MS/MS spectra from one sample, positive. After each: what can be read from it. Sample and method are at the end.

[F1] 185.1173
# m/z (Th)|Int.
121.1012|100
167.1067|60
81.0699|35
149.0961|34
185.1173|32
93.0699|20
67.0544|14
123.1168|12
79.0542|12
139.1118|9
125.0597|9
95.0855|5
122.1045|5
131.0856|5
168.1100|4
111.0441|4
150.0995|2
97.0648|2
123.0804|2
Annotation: Composition C10H17O3+; not identified further. Observed at 3.2 min.
Assigned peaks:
  67.0544 C5H7+
  79.0542 C6H7+
  81.0699 C6H9+
  93.0699 C7H9+ (C3H8O3 lost)
  95.0855 C7H11+ (C3H6O3 lost)
  111.0441 C6H7O2+ (C4H10O lost)
  121.1012 C9H13+ (CH2O2 + H2O lost)
  123.1168 C9H15+ (CH2O3 lost)
  125.0597 C7H9O2+ (C3H8O lost)
  131.0856 C10H11+ (3 H2O lost)
  139.1118 C9H15O+ (CH2O2 lost)
  149.0961 C10H13O+ (2 H2O lost)
  167.1067 C10H15O2+ (H2O lost)
  185.1173 C10H17O3+ precursor

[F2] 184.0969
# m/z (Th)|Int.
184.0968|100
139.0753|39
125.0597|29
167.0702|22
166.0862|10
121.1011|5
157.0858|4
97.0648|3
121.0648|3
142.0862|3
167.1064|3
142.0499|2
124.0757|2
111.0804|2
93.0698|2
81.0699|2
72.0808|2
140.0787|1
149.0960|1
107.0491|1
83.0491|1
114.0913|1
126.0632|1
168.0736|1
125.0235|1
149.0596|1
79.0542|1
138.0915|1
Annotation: Composition C9H14NO3+; not identified further. Observed at 3.2 min.
Assigned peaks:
  72.0808 C4H10N+
  81.0699 C6H9+
  93.0698 C7H9+ (C2H5NO3 lost)
  97.0648 C6H9O+ (C3H5NO2 lost)
  111.0804 C7H11O+ (C2H3NO2 lost)
  121.0648 C8H9O+ (CH5NO2 lost)
  124.0757 C7H10NO+ (C2H4O2 lost)
  125.0597 C7H9O2+ (C2H5NO lost)
  139.0753 C8H11O2+ (CH3NO lost)
  142.0499 C6H8NO3+ (C3H6 lost)
  142.0862 C7H12NO2+ (C2H2O lost)
  157.0858 C8H13O3+ (HCN lost)
  166.0862 C9H12NO2+ (H2O lost)
  167.0702 C9H11O3+ (NH3 lost)
  184.0968 C9H14NO3+ precursor

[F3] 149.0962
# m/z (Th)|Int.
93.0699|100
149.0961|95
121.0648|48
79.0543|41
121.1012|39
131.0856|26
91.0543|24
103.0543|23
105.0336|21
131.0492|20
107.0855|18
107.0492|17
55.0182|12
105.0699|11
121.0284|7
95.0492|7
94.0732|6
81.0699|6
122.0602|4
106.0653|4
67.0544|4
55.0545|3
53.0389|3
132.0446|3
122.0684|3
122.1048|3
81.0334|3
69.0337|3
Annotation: Composition C10H13O+; not identified further. Observed at 2.9 min.
Assigned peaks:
  55.0182 C3H3O+ (C7H10 lost)
  79.0543 C6H7+ (C4H6O lost)
  81.0699 C6H9+ (C4H4O lost)
  91.0543 C7H7+ (C3H6O lost)
  93.0699 C7H9+ (C3H4O lost)
  95.0492 C6H7O+ (C4H6 lost)
  103.0543 C8H7+ (C2H6O lost)
  105.0336 C7H5O+ (C3H8 lost)
  105.0699 C8H9+ (C2H4O lost)
  107.0492 C7H7O+ (C3H6 lost)
  107.0855 C8H11+ (C2H2O lost)
  121.0648 C8H9O+ (C2H4 lost)
  121.1012 C9H13+ (CO lost)
  131.0856 C10H11+ (H2O lost)
  149.0961 C10H13O+ precursor

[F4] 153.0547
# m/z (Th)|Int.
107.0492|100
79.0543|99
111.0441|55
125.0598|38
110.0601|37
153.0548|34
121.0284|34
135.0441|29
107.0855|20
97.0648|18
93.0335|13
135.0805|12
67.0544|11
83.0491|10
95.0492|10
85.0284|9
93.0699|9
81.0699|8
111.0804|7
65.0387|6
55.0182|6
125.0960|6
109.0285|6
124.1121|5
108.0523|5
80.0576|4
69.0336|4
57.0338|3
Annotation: Composition C8H9O3+; not identified further. Observed at 2.8 min.
Assigned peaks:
  55.0182 C3H3O+ (C5H6O2 lost)
  65.0387 C5H5+ (C3H4O3 lost)
  67.0544 C5H7+ (C3H2O3 lost)
  79.0543 C6H7+ (C2H2O3 lost)
  81.0699 C6H9+ (C2O3 lost)
  83.0491 C5H7O+ (C3H2O2 lost)
  85.0284 C4H5O2+ (C4H4O lost)
  93.0335 C6H5O+ (C2H4O2 lost)
  95.0492 C6H7O+ (C2H2O2 lost)
  97.0648 C6H9O+ (C2O2 lost)
  107.0492 C7H7O+ (CH2O2 lost)
  109.0285 C6H5O2+ (C2H4O lost)
  111.0441 C6H7O2+ (C2H2O lost)
  121.0284 C7H5O2+ (CH4O lost)
  125.0598 C7H9O2+ (CO lost)
  135.0441 C8H7O2+ (H2O lost)
  153.0548 C8H9O3+ precursor

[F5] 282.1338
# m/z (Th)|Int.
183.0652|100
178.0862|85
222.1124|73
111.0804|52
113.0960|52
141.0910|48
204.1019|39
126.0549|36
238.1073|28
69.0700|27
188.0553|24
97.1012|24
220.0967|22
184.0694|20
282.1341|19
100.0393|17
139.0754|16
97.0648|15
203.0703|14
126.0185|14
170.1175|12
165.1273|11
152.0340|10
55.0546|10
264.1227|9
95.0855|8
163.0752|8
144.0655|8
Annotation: C14H20NO5+; most likely C14H19NO5 as [M+H]+. No structure assigned. Observed at 3.1 min.
Assigned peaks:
  55.0546 C4H7+
  69.0700 C5H9+
  95.0855 C7H11+
  97.0648 C6H9O+
  97.1012 C7H13+
  100.0393 C4H6NO2+
  111.0804 C7H11O+
  113.0960 C7H13O+
  126.0185 C5H4NO3+
  126.0549 C6H8NO2+
  139.0754 C8H11O2+
  141.0910 C8H13O2+
  144.0655 C6H10NO3+
  152.0340 C7H6NO3+
  163.0752 C10H11O2+
  165.1273 C11H17O+
  170.1175 C9H16NO2+
  178.0862 C10H12NO2+
  183.0652 C9H11O4+ (C5H9NO lost)
  188.0553 C7H10NO5+ (C7H10 lost)
  203.0703 C12H11O3+ (C2H9NO2 lost)
  204.1019 C12H14NO2+ (C2H6O3 lost)
  220.0967 C12H14NO3+ (C2H6O2 lost)
  222.1124 C12H16NO3+ (C2H4O2 lost)
  238.1073 C12H16NO4+ (C2H4O lost)
  264.1227 C14H18NO4+ (H2O lost)
  282.1341 C14H20NO5+ precursor

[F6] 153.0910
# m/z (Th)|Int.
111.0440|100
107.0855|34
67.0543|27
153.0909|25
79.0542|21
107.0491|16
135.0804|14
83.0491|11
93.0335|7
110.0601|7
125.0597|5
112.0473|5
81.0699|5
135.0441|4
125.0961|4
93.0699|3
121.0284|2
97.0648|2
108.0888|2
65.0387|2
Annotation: Composition C9H13O2+; not identified further. Observed at 3.1 min.
Assigned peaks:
  67.0543 C5H7+ (C4H6O2 lost)
  79.0542 C6H7+ (C3H6O2 lost)
  81.0699 C6H9+ (C3H4O2 lost)
  83.0491 C5H7O+ (C4H6O lost)
  93.0335 C6H5O+ (C3H8O lost)
  107.0491 C7H7O+ (C2H6O lost)
  107.0855 C8H11+ (CH2O2 lost)
  111.0440 C6H7O2+ (C3H6 lost)
  125.0597 C7H9O2+ (C2H4 lost)
  135.0804 C9H11O+ (H2O lost)
  153.0909 C9H13O2+ precursor

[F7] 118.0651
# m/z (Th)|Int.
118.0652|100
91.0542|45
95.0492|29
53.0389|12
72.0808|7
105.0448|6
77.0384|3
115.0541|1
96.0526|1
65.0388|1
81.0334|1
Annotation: Composition C8H8N+; not identified further. Observed at 3.2 min.
Assigned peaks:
  53.0389 C4H5+ (C4H3N lost)
  77.0384 C6H5+ (C2H3N lost)
  91.0542 C7H7+ (HCN lost)
  118.0652 C8H8N+ precursor

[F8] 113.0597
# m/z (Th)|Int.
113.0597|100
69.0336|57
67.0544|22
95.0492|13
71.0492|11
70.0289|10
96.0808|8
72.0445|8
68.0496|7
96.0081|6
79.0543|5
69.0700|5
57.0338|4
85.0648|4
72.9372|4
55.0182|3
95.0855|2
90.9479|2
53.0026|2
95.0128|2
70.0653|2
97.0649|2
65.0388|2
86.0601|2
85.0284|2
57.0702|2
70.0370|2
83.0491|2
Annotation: Composition C6H9O2+; not identified further. Observed at 2.7 min.
Assigned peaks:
  55.0182 C3H3O+ (C3H6O lost)
  57.0338 C3H5O+ (C3H4O lost)
  67.0544 C5H7+ (CH2O2 lost)
  69.0336 C4H5O+ (C2H4O lost)
  69.0700 C5H9+ (CO2 lost)
  71.0492 C4H7O+ (C2H2O lost)
  85.0648 C5H9O+ (CO lost)
  95.0492 C6H7O+ (H2O lost)
  113.0597 C6H9O2+ precursor
Structure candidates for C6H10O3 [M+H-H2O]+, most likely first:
  (Hydroxyethyl)methacrylate, C=C(C)C(=O)OCCO (14%)
  not listed (86%)

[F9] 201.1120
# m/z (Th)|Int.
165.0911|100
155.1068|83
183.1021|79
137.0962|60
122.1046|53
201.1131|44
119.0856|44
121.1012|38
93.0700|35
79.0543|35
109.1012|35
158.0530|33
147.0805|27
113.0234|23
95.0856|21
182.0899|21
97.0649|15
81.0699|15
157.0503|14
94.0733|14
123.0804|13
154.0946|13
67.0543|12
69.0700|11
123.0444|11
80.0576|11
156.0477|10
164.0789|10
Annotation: Composition C10H17O4+; not identified further. Observed at 2.8 min.
Assigned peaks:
  67.0543 C5H7+
  69.0700 C5H9+
  79.0543 C6H7+
  81.0699 C6H9+
  93.0700 C7H9+
  95.0856 C7H11+
  97.0649 C6H9O+
  109.1012 C8H13+ (C2H4O4 lost)
  113.0234 C5H5O3+ (C5H12O lost)
  119.0856 C9H11+ (CH6O4 lost)
  121.1012 C9H13+ (CH4O4 lost)
  123.0444 C7H7O2+ (C3H10O2 lost)
  123.0804 C8H11O+ (C2H6O3 lost)
  137.0962 C9H13O+ (CH2O2 + H2O lost)
  147.0805 C10H11O+ (3 H2O lost)
  155.1068 C9H15O2+ (CH2O2 lost)
  157.0503 C7H9O4+ (C3H8 lost)
  165.0911 C10H13O2+ (2 H2O lost)
  183.1021 C10H15O3+ (H2O lost)
  201.1131 C10H17O4+ precursor

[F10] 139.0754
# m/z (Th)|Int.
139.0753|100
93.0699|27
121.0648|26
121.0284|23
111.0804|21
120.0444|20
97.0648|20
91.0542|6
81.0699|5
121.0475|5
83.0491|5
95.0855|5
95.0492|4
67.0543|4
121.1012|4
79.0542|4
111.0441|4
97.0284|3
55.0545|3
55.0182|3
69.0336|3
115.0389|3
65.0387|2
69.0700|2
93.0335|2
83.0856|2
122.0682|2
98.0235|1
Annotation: Composition C8H11O2+; not identified further. May be an in-source fragment. Observed at 3.2 min.
Assigned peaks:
  55.0182 C3H3O+ (C5H8O lost)
  55.0545 C4H7+ (C4H4O2 lost)
  65.0387 C5H5+ (C3H6O2 lost)
  67.0543 C5H7+ (C3H4O2 lost)
  69.0336 C4H5O+ (C4H6O lost)
  69.0700 C5H9+ (C3H2O2 lost)
  79.0542 C6H7+ (C2H4O2 lost)
  81.0699 C6H9+ (C2H2O2 lost)
  83.0491 C5H7O+ (C3H4O lost)
  83.0856 C6H11+ (C2O2 lost)
  91.0542 C7H7+ (CH4O2 lost)
  93.0335 C6H5O+ (C2H6O lost)
  93.0699 C7H9+ (CH2O2 lost)
  95.0492 C6H7O+ (C2H4O lost)
  95.0855 C7H11+ (CO2 lost)
  97.0284 C5H5O2+ (C3H6 lost)
  97.0648 C6H9O+ (C2H2O lost)
  111.0441 C6H7O2+ (C2H4 lost)
  111.0804 C7H11O+ (CO lost)
  121.0648 C8H9O+ (H2O lost)
  139.0753 C8H11O2+ precursor

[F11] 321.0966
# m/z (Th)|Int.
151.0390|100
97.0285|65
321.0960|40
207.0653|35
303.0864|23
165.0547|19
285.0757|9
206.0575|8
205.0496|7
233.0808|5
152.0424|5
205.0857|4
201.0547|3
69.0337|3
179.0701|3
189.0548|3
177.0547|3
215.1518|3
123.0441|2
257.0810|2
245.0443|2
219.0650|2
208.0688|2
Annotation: C16H17O7+; most likely C16H16O7 as [M+H]+. No structure assigned. Observed at 3.1 min.
Assigned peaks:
  97.0285 C5H5O2+
  151.0390 C8H7O3+
  165.0547 C9H9O3+
  205.0496 C11H9O4+
  207.0653 C11H11O4+
  233.0808 C13H13O4+ (C3H4O3 lost)
  285.0757 C16H13O5+ (2 H2O lost)
  303.0864 C16H15O6+ (H2O lost)
  321.0960 C16H17O7+ precursor

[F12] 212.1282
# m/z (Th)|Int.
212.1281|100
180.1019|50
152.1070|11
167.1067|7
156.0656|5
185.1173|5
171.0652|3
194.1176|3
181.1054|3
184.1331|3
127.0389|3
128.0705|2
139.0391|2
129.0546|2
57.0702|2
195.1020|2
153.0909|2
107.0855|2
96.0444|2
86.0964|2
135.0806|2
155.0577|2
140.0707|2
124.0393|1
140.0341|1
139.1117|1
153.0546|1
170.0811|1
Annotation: Composition C11H18NO3+; not identified further. Observed at 3.2 min.
Assigned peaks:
  57.0702 C4H9+
  127.0389 C6H7O3+ (C5H11N lost)
  128.0705 C6H10NO2+ (C5H8O lost)
  129.0546 C6H9O3+ (C5H9N lost)
  139.0391 C7H7O3+ (C4H11N lost)
  152.1070 C9H14NO+ (C2H4O2 lost)
  156.0656 C7H10NO3+ (C4H8 lost)
  167.1067 C10H15O2+ (CH3NO lost)
  180.1019 C10H14NO2+ (CH4O lost)
  184.1331 C10H18NO2+ (CO lost)
  185.1173 C10H17O3+ (HCN lost)
  194.1176 C11H16NO2+ (H2O lost)
  195.1020 C11H15O3+ (NH3 lost)
  212.1281 C11H18NO3+ precursor

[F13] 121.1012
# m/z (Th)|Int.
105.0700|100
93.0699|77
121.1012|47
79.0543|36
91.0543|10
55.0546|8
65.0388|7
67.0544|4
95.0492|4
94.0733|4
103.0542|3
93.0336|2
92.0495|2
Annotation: Composition C9H13+; not identified further. Observed at 3.3 min.
Assigned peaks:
  55.0546 C4H7+ (C5H6 lost)
  65.0388 C5H5+ (C4H8 lost)
  67.0544 C5H7+ (C4H6 lost)
  79.0543 C6H7+ (C3H6 lost)
  91.0543 C7H7+ (C2H6 lost)
  93.0699 C7H9+ (C2H4 lost)
  105.0700 C8H9+ (CH4 lost)
  121.1012 C9H13+ precursor

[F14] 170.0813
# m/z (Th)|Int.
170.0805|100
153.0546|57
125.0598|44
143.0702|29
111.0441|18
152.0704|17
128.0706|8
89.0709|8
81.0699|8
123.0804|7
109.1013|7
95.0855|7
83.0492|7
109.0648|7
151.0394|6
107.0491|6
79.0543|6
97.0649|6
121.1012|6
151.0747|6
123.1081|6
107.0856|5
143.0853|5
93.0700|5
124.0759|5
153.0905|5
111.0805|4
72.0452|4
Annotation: Composition C8H12NO3+; not identified further. Observed at 3.1 min.
Assigned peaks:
  72.0452 C3H6NO+ (C5H6O2 lost)
  79.0543 C6H7+ (C2H5NO3 lost)
  81.0699 C6H9+ (C2H3NO3 lost)
  83.0492 C5H7O+ (C3H5NO2 lost)
  93.0700 C7H9+ (CH3NO3 lost)
  95.0855 C7H11+ (CHNO3 lost)
  97.0649 C6H9O+ (C2H3NO2 lost)
  107.0491 C7H7O+ (CH5NO2 lost)
  109.0648 C7H9O+ (CH3NO2 lost)
  111.0441 C6H7O2+ (C2H5NO lost)
  111.0805 C7H11O+ (CHNO2 lost)
  124.0759 C7H10NO+ (CH2O2 lost)
  125.0598 C7H9O2+ (CH3NO lost)
  128.0706 C6H10NO2+ (C2H2O lost)
  143.0702 C7H11O3+ (HCN lost)
  152.0704 C8H10NO2+ (H2O lost)
  153.0546 C8H9O3+ (NH3 lost)
  170.0805 C8H12NO3+ precursor

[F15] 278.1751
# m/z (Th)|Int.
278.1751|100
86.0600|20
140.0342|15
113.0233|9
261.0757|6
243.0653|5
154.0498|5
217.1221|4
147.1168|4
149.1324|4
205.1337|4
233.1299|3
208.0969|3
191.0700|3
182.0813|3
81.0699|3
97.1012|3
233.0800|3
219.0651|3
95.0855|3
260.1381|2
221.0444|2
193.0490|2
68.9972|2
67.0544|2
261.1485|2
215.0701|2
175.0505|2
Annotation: C16H24NO3+; most likely C16H23NO3 as [M+H]+. No structure assigned. Observed at 3.3 min.
Assigned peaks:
  67.0544 C5H7+
  68.9972 C3HO2+
  81.0699 C6H9+
  86.0600 C4H8NO+
  95.0855 C7H11+
  97.1012 C7H13+
  113.0233 C5H5O3+
  140.0342 C6H6NO3+
  147.1168 C11H15+
  149.1324 C11H17+
  154.0498 C7H8NO3+
  182.0813 C9H12NO3+ (C7H12 lost)
  191.0700 C11H11O3+ (C5H13N lost)
  208.0969 C11H14NO3+ (C5H10 lost)
  217.1221 C14H17O2+ (C2H7NO lost)
  261.1485 C16H21O3+ (NH3 lost)
  278.1751 C16H24NO3+ precursor

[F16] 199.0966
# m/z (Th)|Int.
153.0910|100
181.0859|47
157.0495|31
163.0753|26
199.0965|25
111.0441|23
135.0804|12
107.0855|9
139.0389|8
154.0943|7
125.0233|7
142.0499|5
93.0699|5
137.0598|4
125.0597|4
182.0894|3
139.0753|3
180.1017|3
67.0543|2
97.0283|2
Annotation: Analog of Frequentin (CCCC=CC=CC1CC(O)C(O)C(=O)C1C=O); mass difference -54.0470, -C4H6. 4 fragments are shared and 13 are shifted. Likely C10H14O4, observed as [M+H]+. Treat the relationship as a lead only. Observed at 3.1 min.
Assigned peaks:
  67.0543 C5H7+
  93.0699 C7H9+
  97.0283 C5H5O2+
  107.0855 C8H11+ (C2H4O4 lost)
  111.0441 C6H7O2+ (C4H8O2 lost)
  125.0597 C7H9O2+ (C3H6O2 lost)
  135.0804 C9H11O+ (CH2O2 + H2O lost)
  139.0389 C7H7O3+ (C3H8O lost)
  139.0753 C8H11O2+ (C2H4O2 lost)
  153.0910 C9H13O2+ (CH2O2 lost)
  157.0495 C7H9O4+ (C3H6 lost)
  163.0753 C10H11O2+ (2 H2O lost)
  181.0859 C10H13O3+ (H2O lost)
  199.0965 C10H15O4+ precursor

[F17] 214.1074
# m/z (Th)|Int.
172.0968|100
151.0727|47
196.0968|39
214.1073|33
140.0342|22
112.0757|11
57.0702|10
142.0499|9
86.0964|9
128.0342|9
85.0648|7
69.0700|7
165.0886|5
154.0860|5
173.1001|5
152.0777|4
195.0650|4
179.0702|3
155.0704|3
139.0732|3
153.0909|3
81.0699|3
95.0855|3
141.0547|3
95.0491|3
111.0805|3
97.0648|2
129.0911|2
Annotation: C10H16NO4+; most likely C10H15NO4 as [M+H]+. No structure assigned. Observed at 3.1 min.
Assigned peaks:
  57.0702 C4H9+
  69.0700 C5H9+
  85.0648 C5H9O+
  86.0964 C5H12N+
  112.0757 C6H10NO+
  128.0342 C5H6NO3+ (C5H10O lost)
  140.0342 C6H6NO3+ (C4H10O lost)
  142.0499 C6H8NO3+ (C4H8O lost)
  154.0860 C8H12NO2+ (C2H4O2 lost)
  172.0968 C8H14NO3+ (C2H2O lost)
  196.0968 C10H14NO3+ (H2O lost)
  214.1073 C10H16NO4+ precursor

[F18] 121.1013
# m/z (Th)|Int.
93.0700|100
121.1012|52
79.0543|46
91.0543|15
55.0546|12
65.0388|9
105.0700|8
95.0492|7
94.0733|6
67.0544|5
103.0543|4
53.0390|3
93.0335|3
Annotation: Composition C9H13+; not identified further. Observed at 3.0 min.
Assigned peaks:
  55.0546 C4H7+ (C5H6 lost)
  65.0388 C5H5+ (C4H8 lost)
  67.0544 C5H7+ (C4H6 lost)
  79.0543 C6H7+ (C3H6 lost)
  91.0543 C7H7+ (C2H6 lost)
  93.0700 C7H9+ (C2H4 lost)
  105.0700 C8H9+ (CH4 lost)
  121.1012 C9H13+ precursor

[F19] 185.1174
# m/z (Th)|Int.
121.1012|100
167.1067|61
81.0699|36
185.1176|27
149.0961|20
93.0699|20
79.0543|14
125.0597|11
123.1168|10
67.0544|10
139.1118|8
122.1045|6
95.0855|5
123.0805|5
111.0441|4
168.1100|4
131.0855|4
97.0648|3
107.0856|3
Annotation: C10H17O3+; most likely C10H16O3 as [M+H]+. No structure assigned. Observed at 3.0 min.
Assigned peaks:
  67.0544 C5H7+
  79.0543 C6H7+
  81.0699 C6H9+
  93.0699 C7H9+ (C3H8O3 lost)
  95.0855 C7H11+ (C3H6O3 lost)
  111.0441 C6H7O2+ (C4H10O lost)
  121.1012 C9H13+ (CH2O2 + H2O lost)
  123.0805 C8H11O+ (C2H6O2 lost)
  123.1168 C9H15+ (CH2O3 lost)
  125.0597 C7H9O2+ (C3H8O lost)
  139.1118 C9H15O+ (CH2O2 lost)
  149.0961 C10H13O+ (2 H2O lost)
  167.1067 C10H15O2+ (H2O lost)
  185.1176 C10H17O3+ precursor

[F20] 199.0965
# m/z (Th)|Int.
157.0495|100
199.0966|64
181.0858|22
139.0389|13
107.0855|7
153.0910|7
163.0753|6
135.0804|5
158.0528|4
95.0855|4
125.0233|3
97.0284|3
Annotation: Composition C10H15O4+; not identified further. Observed at 2.9 min.
Assigned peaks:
  107.0855 C8H11+ (C2H4O4 lost)
  135.0804 C9H11O+ (CH2O2 + H2O lost)
  139.0389 C7H7O3+ (C3H8O lost)
  153.0910 C9H13O2+ (CH2O2 lost)
  157.0495 C7H9O4+ (C3H6 lost)
  163.0753 C10H11O2+ (2 H2O lost)
  181.0858 C10H13O3+ (H2O lost)
  199.0966 C10H15O4+ precursor

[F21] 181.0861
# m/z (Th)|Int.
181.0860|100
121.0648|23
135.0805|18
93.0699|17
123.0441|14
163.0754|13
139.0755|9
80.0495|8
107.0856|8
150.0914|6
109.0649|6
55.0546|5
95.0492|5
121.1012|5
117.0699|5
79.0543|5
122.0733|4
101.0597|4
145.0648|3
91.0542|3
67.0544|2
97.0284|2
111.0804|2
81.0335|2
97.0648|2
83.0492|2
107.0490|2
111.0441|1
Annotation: Composition C10H13O3+; not identified further. Observed at 2.7 min.
Assigned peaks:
  55.0546 C4H7+
  67.0544 C5H7+
  79.0543 C6H7+
  81.0335 C5H5O+
  83.0492 C5H7O+ (C5H6O2 lost)
  91.0542 C7H7+ (C3H6O3 lost)
  93.0699 C7H9+ (C3H4O3 lost)
  95.0492 C6H7O+ (C4H6O2 lost)
  97.0284 C5H5O2+ (C5H8O lost)
  97.0648 C6H9O+ (C4H4O2 lost)
  101.0597 C5H9O2+ (C5H4O lost)
  107.0490 C7H7O+ (C3H6O2 lost)
  107.0856 C8H11+ (C2H2O3 lost)
  109.0649 C7H9O+ (C3H4O2 lost)
  111.0441 C6H7O2+ (C4H6O lost)
  111.0804 C7H11O+ (C3H2O2 lost)
  117.0699 C9H9+ (CH2O2 + H2O lost)
  121.0648 C8H9O+ (C2H4O2 lost)
  122.0733 C8H10O+•
  123.0441 C7H7O2+ (C3H6O lost)
  135.0805 C9H11O+ (CH2O2 lost)
  139.0755 C8H11O2+ (C2H2O lost)
  145.0648 C10H9O+ (2 H2O lost)
  163.0754 C10H11O2+ (H2O lost)
  181.0860 C10H13O3+ precursor

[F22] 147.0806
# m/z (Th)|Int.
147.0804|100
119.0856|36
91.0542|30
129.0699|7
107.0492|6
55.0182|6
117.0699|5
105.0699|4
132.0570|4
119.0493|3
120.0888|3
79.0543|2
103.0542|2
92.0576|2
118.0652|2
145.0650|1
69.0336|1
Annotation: Composition C10H11O+; not identified further. Observed at 3.0 min.
Assigned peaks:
  55.0182 C3H3O+ (C7H8 lost)
  79.0543 C6H7+ (C4H4O lost)
  91.0542 C7H7+ (C3H4O lost)
  103.0542 C8H7+ (C2H4O lost)
  105.0699 C8H9+ (C2H2O lost)
  107.0492 C7H7O+ (C3H4 lost)
  117.0699 C9H9+ (CH2O lost)
  119.0493 C8H7O+ (C2H4 lost)
  119.0856 C9H11+ (CO lost)
  129.0699 C10H9+ (H2O lost)
  132.0570 C9H8O+•
  147.0804 C10H11O+ precursor

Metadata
Instrument: Q Exactive
Preparation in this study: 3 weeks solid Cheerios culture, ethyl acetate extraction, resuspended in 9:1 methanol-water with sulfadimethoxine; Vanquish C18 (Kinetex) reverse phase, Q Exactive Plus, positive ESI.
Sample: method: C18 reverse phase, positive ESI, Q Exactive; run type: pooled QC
Dataset: Chemical and Genetic Fungal Diversity
